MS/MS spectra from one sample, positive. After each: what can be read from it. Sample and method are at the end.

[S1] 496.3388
104.1075	45	C5H14NO+
105.1096	9
184.0736	83
185.0755	7
207.1417	11
313.2702	14	C19H37O3+
419.2551	12	C21H40O6P+
477.3272	7
478.3267	7	C24H49NO6P+
496.3392	100	C24H51NO7P+ (precursor)
-> Fragments are those of a lysophosphatidylcholine. Mass fits LPC 16:0, C24H50NO7P, as [M+H]+. Retention time: 5.9 min.

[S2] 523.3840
99.0807	51	C6H11O+
101.0983	8
115.0749	7	C6H11O2+
117.0911	14	C6H13O2+
157.1225	100	C9H17O2+
158.1246	8
175.1338	10	C9H19O3+
215.1644	23	C12H23O3+
233.1739	8	C12H25O4+
523.3821	14	C27H55O9+ (precursor)
-> C27H55O9+; most likely C27H54O9 as [M+H]+. No structure assigned. Estimated probability 0.95. Retention time: 5.7 min.
Candidates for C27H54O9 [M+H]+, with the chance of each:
C=CCOCC(C)OCC(C)OCC(C)OCC(C)OCC(C)OCC(C)OCC(C)OCC(C)O (in silico) 14%
C=CCOC(C)COC(C)COC(C)COC(C)COC(C)COC(C)COC(C)COC(C)CO (in silico) 4%
something else 82%

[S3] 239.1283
99.0777	3
105.0333	38	C7H5O+
106.0604	2
117.0911	27	C6H13O2+
118.0958	3
124.0410	3
140.0219	2
163.0762	100	C10H11O2+
164.0802	15
239.1277	9	C13H19O4+ (precursor)
-> C13H19O4+; most likely C13H18O4 as [M+H]+. No structure assigned. Estimated probability 0.96. Retention time: 4.1 min.
Candidates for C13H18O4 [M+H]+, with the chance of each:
1-(2-hydroxypropoxy)propan-2-yl benzoate, CC(O)COCC(C)OC(=O)c1ccccc1 30%
3-(3-hydroxypropoxy)propyl benzoate, O=C(OCCCOCCCO)c1ccccc1 12%
2-(2-hydroxypropoxy)propyl benzoate, CC(O)COC(C)COC(=O)c1ccccc1 6%
1-(1-hydroxypropan-2-yloxy)propan-2-yl benzoate, CC(CO)OCC(C)OC(=O)c1ccccc1 6%
2-(1-hydroxypropan-2-yloxy)propyl benzoate, CC(CO)OC(C)COC(=O)c1ccccc1 3%
something else 43%

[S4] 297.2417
95.0839	30	C7H11+
123.1153	28	C9H15+
151.1506	32
167.1060	38	C10H15O2+
233.2255	57	C17H29+
234.2320	33
261.2231	54	C18H29O+
263.2336	26
279.2320	100	C18H31O2+
297.2430	28	C18H33O3+ (precursor)
-> Composition C18H33O3+; not identified further. Estimated probability 0.98. Retention time: 6.5 min.

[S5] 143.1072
83.0899	10
85.0651	14	C5H9O+
97.1021	72	C7H13+
98.1052	7
101.0972	12	C6H13O+
125.0964	100	C8H13O+
126.0970	12
126.1659	9
127.0735	7
143.1069	88	C8H15O2+ (precursor)
-> C8H15O2+; most likely C8H14O2 as [M+H]+. No structure assigned. Estimated probability 0.95. Retention time: 3.4 min.
Candidates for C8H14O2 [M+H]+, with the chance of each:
CCCC1CCCC(=O)O1 20%
gamma-Octanolactone, CCCCC1CCC(=O)O1 12%
something else 68%

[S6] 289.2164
106.0873	26
157.1014	23	C12H13+
159.1159	26	C12H15+
185.1322	20	C14H17+
197.1318	30
225.1592	19
253.1945	81	C19H25+
254.1980	19
271.2044	100	C19H27O+
272.2097	18
-> Composition C19H29O2+; not identified further. Estimated probability 1.00. Retention time: 4.8 min.
Candidates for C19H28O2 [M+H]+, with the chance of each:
Trestolone, CC1CC2=CC(=O)CCC2C2CCC3(C)C(O)CCC3C12 7%
Dehydroepiandrosterone, CC12CCC3C(CC=C4CC(O)CCC43C)C1CCC2=O 6%
Normethandrone, CC1(O)CCC2C3CCC4=CC(=O)CCC4C3CCC21C 5%
CC12CCC3C(CC=C4CCC(O)CC43C)C1CCC2=O 5%
CC12CCC3C(=CCC4CC(O)CCC43C)C1CCC2=O 4%
something else 73%

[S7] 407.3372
89.0604	28
133.0873	53
151.0979	6	C6H15O4+
177.1134	14
239.1498	50	C10H23O6+
240.1548	10
257.2482	14
301.2741	8
325.2699	9
407.3373	100	C22H47O6+ (precursor)
-> C22H46O6, [M+H]+: Laureth-5 or an isomer (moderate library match). CCCCCCCCCCCCOCCOCCOCCOCCOCCO Chain, branch and double-bond positions are not determined. Retention time: 6.7 min.

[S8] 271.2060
97.0660	8	C6H9O+
159.1171	10	C12H15+
161.1337	9	C12H17+
175.1484	8	C13H19+
197.1317	19	C15H17+
213.1662	8	C16H21+
229.1926	10	C17H25+
253.1954	25	C19H25+
254.1983	16
271.2065	100	C19H27O+ (precursor)
-> Composition C19H27O+; not identified further. Estimated probability 0.95. Retention time: 4.0 min.

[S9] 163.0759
104.9254	1
105.0343	44	C7H5O+
105.9930	2
106.0362	4
163.0762	100	C10H11O2+ (precursor)
-> Composition C10H11O2+; not identified further. Estimated probability 1.00. Retention time: 6.1 min.
Candidates, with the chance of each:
Allyl benzoate, C=CCOC(=O)c1ccccc1 as [M+H]+ 37%
Benzoylacetone, CC(=O)CC(=O)c1ccccc1 as [M+H]+ 11%
3-hydroxypropyl benzoate, O=C(OCCCO)c1ccccc1 as [M+H-H2O]+ 6%
something else 46%

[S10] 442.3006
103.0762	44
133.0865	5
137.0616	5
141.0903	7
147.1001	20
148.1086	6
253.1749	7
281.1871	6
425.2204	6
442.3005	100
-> No confident match or formula. Retention time: 3.9 min.

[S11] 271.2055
109.1015	12	C8H13+
171.1190	10
185.1369	10
197.1339	27	C15H17+
211.1467	9	C16H19+
213.1622	11	C16H21+
225.1629	9	C17H21+
253.1951	46	C19H25+
254.2003	13
271.2065	100	C19H27O+ (precursor)
-> Composition C19H27O+; not identified further. Estimated probability 0.97. Retention time: 4.8 min.

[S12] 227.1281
121.1021	6	C9H13+
135.1172	9	C10H15+
163.1114	21	C11H15O+
164.1153	6
181.1210	6	C11H17O2+
191.1452	6
209.0806	6
209.1162	5	C12H17O3+
209.1548	4
227.1281	100	C12H19O4+ (precursor)
-> Composition C12H19O4+; not identified further. Estimated probability 0.90. Retention time: 3.7 min.

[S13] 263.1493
97.1018	12	C7H13+
125.0953	29	C8H13O+
171.0995	16
189.1123	47	C9H17O4+
210.1567	9
227.1276	80	C12H19O4+
227.1655	19
228.1321	17
245.1385	100	C12H21O5+
246.1385	22
-> C12H23O6+; most likely C12H22O6 as [M+H]+. No structure assigned. Estimated probability 0.97. Retention time: 3.0 min.

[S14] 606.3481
227.1281	100	C12H19O4+
245.1418	29
383.2123	36
401.2185	87	C20H33O8+
415.2351	71	C21H35O8+
553.2992	36	C29H45O10+
571.3116	97	C29H47O11+
572.3132	31
589.3173	33	C29H49O12+
604.3880	28
-> Composition C29H52NO12+; not identified further. Class: Glycerolipids. Estimated probability 0.98. Retention time: 5.0 min.

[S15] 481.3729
97.0652	12	C6H9O+
109.1007	13	C8H13+
115.1125	98	C7H15O+
117.0921	19	C6H13O2+
173.1530	100	C10H21O2+
174.1552	29
175.1319	16	C9H19O3+
191.1614	18
231.1956	35	C13H27O3+
481.3717	19	C25H53O8+ (precursor)
-> C25H53O8+; most likely C25H52O8 as [M+H]+. No structure assigned. Estimated probability 0.92. Retention time: 6.0 min.
Candidates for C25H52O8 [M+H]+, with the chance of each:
CCCCOCC(C)OCC(C)OCC(C)OCC(C)OCC(C)OCC(C)OCC(C)O 15%
CC(C)COC(C)COC(C)COC(C)COC(C)COC(C)COC(C)COC(C)CO 15%
CCCCOC(C)COC(C)COC(C)COC(C)COC(C)COC(C)COC(C)CO 6%
CCC(C)OCC(C)OCC(C)OCC(C)OCC(C)OCC(C)OCC(C)OCC(C)O 4%
something else 60%

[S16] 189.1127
97.1010	8	C7H13+
107.0857	2	C8H11+
125.0962	14	C8H13O+
126.0998	1
133.1012	1
143.1064	3	C8H15O2+
153.0930	2	C9H13O2+
171.1019	19	C9H15O3+
172.1046	1
189.1126	100	C9H17O4+ (precursor)
-> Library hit: Azelaic acid; C9H16O4; [M+H]+; O=C(O)CCCCCCCC(=O)O. In shorthand, FA 9:1;O2. Retention time: 3.1 min.

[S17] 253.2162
95.0865	51	C7H11+
111.1169	68	C8H15+
133.1000	57	C10H13+
147.1171	45
193.1941	62	C14H25+
217.1934	73	C16H25+
218.2007	69
219.2111	49
235.2049	100	C16H27O+
253.2180	90	C16H29O2+ (precursor)
-> Composition C16H29O2+; not identified further. Estimated probability 0.92. Retention time: 5.8 min.

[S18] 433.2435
125.0956	14	C8H13O+
189.1127	21	C9H17O4+
227.1284	82	C12H19O4+
228.1338	13
245.1388	50	C12H21O5+
255.2099	17	C19H27+
397.2230	21	C21H33O7+
415.2344	100	C21H35O8+
416.2377	17
431.2396	18
-> Ion formula probably C21H37O9+. Retention time: 4.3 min.

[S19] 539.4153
101.0961	6	C6H13O+
115.1122	61	C7H15O+
117.0921	10	C6H13O2+
173.1539	100	C10H21O2+
174.1583	10
175.1339	7	C9H19O3+
231.1957	27	C13H27O3+
233.1757	5	C12H25O4+
249.2065	5	C13H29O4+
539.4156	17	C28H59O9+ (precursor)
-> Composition C28H59O9+; not identified further. Class: Organooxygen compounds. Estimated probability 1.00. Retention time: 6.3 min.

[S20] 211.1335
93.0714	28	C7H9+
99.0452	29	C5H7O2+
105.0312	29
121.0669	28
147.1154	50	C11H15+
149.0610	93	C9H9O2+
167.1483	34
175.1118	30	C12H15O+
193.1206	100	C12H17O2+
211.1312	94	C12H19O3+ (precursor)
-> Composition C12H19O3+; not identified further. Estimated probability 0.91. Retention time: 4.4 min.

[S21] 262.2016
86.0617	8
109.1013	19	C8H13+
127.1124	24	C8H15O+
149.1320	11	C11H17+
191.1429	14	C13H19O+
209.1555	26	C13H21O2+
227.1638	100	C13H23O3+
228.1688	25
245.0728	10
245.1329	8
-> C13H28NO4+; most likely C13H24O4 as [M+NH4]+. No structure assigned. Estimated probability 0.91. Retention time: 2.9 min.

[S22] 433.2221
107.0498	26	C7H7O+
187.1149	12
283.1733	12	C12H27O7+
307.1704	100	C21H23O2+
308.1751	34
349.1813	34	C23H25O3+
350.1895	12
361.1815	40	C24H25O3+
362.1867	15
379.1940	20	C24H27O4+
-> C24H33O7+; most likely C24H32O7 as [M+H]+. No structure assigned. Estimated probability 0.94. Retention time: 3.6 min.

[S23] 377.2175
97.1018	7	C7H13+
98.1052	3
107.0856	4
125.0970	13	C8H13O+
171.1008	21	C9H15O3+
177.0962	3
189.1118	100	C9H17O4+
190.1164	8
248.1078	3
248.1363	13
-> Composition C18H33O8+; not identified further. Class: Fatty Acyls. Estimated probability 1.00. Retention time: 3.1 min.

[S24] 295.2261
95.0512	18
107.0886	12
180.1442	13
197.1532	12	C12H21O2+
249.2256	15
259.2003	14
260.2093	17
277.2162	100	C18H29O2+
279.2311	12
295.2268	16
-> Composition C18H31O3+; not identified further. Estimated probability 0.99. Retention time: 6.2 min.

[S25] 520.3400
99.0797	41	C6H11O+
104.1070	52	C5H14NO+
121.0997	27	C9H13+
139.0596	28
157.1219	75	C9H17O2+
177.1308	26
184.0727	83	C5H15NO4P+
185.0820	27	C9H13O4+
310.1124	27
520.3357	100	C26H51NO7P+ (precursor)
-> lysophosphatidylcholine; LPC 18:2; C26H50NO7P; [M+H]+. Retention time: 5.7 min.

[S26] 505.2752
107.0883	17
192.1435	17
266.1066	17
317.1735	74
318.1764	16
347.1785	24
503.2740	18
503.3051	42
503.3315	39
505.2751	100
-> Unknown. Retention time: 5.1 min.

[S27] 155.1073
85.0296	8	C4H5O2+
93.0699	6	C7H9+
95.0853	40	C7H11+
99.0790	7	C6H11O+
109.0640	5	C7H9O+
109.1010	23	C8H13+
119.0873	15	C9H11+
127.1124	5	C8H15O+
137.0979	30	C9H13O+
155.1074	100	C9H15O2+ (precursor)
-> Composition C9H15O2+; not identified further. Estimated probability 1.00. Retention time: 3.6 min.

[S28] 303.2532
95.0865	15	C7H11+
97.1006	9	C7H13+
109.1010	19	C8H13+
111.1177	9	C8H15+
123.1161	9	C9H15+
211.2046	87	C14H27O+
212.2083	16
285.2418	100	C17H33O3+
286.2455	19
303.2505	9	C17H35O4+ (precursor)
-> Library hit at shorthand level: MG 14:0 | C17H34O4 | [M+H]+. Retention time: 6.5 min.

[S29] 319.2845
85.1017	21	C6H13+
89.0598	44
97.1009	18	C7H13+
111.1152	12	C8H15+
133.0869	46
151.0973	100	C6H15O4+
151.1493	12	C11H19+
257.2522	14
300.2588	16
319.2852	46	C18H39O4+ (precursor)
-> C18H39O4+; most likely C18H38O4 as [M+H]+. No structure assigned. Estimated probability 0.93. Retention time: 6.7 min.
Candidates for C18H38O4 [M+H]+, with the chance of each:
Triethylene Glycol Monododecyl Ether, CCCCCCCCCCCCOCCOCCOCCO 30%
something else 70%

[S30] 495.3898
89.0618	17
117.0929	14	C6H13O2+
133.0866	56	C6H13O3+
177.1107	39	C8H17O4+
213.2210	14	C14H29O+
257.2484	19	C16H33O2+
283.1742	15	C12H27O7+
302.2776	14
327.2018	46	C14H31O8+
495.3900	100	C26H55O8+ (precursor)
-> C26H55O8+; most likely C26H54O8 as [M+H]+. No structure assigned. Class: Organooxygen compounds. Estimated probability 0.92. Retention time: 6.7 min.
Candidates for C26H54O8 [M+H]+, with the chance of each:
Dodecylheptaglycol, CCCCCCCCCCCCOCCOCCOCCOCCOCCOCCOCCO 48%
something else 52%

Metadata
Source: Homo sapiens
Acquired on: maXis
Method: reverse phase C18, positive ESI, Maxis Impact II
Time: Week 11
Clinical group: healthy
Material: skin swab, armpit
Study: Lululemon clothes study
